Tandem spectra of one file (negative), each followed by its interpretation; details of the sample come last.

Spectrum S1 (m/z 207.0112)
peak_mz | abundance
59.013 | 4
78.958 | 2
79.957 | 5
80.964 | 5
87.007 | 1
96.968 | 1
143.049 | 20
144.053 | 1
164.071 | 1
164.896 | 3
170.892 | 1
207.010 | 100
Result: C10H7O3S-; most likely C10H8O3S as [M-H]-. No structure assigned. Likely class: Naphthalenes.
Candidates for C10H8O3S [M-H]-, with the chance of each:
  2-Naphthalenesulfonic acid, O=S(=O)(O)c1ccc2ccccc2c1 0.44
  1-naphthalenesulfonate, O=S(=O)(O)c1cccc2ccccc12 0.34
  none of these 0.22
Peak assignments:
  59.013 C2H3O2-
  80.964 HO3S-
  87.007 C3H3O3-
  143.049 C10H7O- (O2S lost)
  207.010 precursor

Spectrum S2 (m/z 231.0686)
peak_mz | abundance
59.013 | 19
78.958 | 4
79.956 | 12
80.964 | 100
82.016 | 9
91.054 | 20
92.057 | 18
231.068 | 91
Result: C10H15O4S-; most likely C10H16O4S as [M-H]-. No structure assigned.
Peak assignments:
  59.013 C2H3O2-
  80.964 HO3S-
  91.054 C7H7-
  231.068 precursor

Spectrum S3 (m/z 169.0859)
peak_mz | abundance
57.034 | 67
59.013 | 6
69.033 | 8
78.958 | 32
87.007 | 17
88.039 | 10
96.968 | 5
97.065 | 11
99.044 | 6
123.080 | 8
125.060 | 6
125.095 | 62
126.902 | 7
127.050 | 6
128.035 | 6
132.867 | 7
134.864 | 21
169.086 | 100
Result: Ion formula C9H13O3-; adduct and structure open.
Peak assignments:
  57.034 C3H5O-
  59.013 C2H3O2-
  69.033 C4H5O-
  87.007 C3H3O3- (C6H10 lost)
  97.065 C6H9O- (C3H4O2 lost)
  99.044 C5H7O2- (C4H6O lost)
  123.080 C8H11O- (CH2O2 lost)
  125.060 C7H9O2- (C2H4O lost)
  125.095 C8H13O- (CO2 lost)
  169.086 precursor

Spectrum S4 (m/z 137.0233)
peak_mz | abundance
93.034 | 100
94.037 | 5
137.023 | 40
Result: C7H5O3-; most likely C7H6O3 as [M-H]-. No structure assigned.
Candidates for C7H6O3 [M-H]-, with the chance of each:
  Salicylic acid, O=C(O)c1ccccc1O 0.31
  3-hydroxybenzoic acid, O=C(O)c1cccc(O)c1 0.11
  4-Hydroxybenzoic acid, O=C(O)c1ccc(O)cc1 0.10
  none of these 0.48
Peak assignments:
  93.034 C6H5O- (CO2 lost)
  137.023 precursor

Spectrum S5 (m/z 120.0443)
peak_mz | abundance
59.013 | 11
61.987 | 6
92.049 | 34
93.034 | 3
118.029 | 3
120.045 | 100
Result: Ion formula C7H6NO-; adduct and structure open.
Peak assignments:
  92.049 C6H6N- (CO lost)
  93.034 C6H5O- (HCN lost)
  120.045 precursor

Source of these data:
Study organism: Rattus norvegicus
Mass spectrometer: Thermo Q Exactive HF-X Orbitrap
This injection: method: negative ion mode, reversed phase HSS T3; chromatography: Reversed phase; ACQUITY UPLC HSS T3 (100 x 2.1mm,1.8um); material: Rat H9C2 cell line
Title: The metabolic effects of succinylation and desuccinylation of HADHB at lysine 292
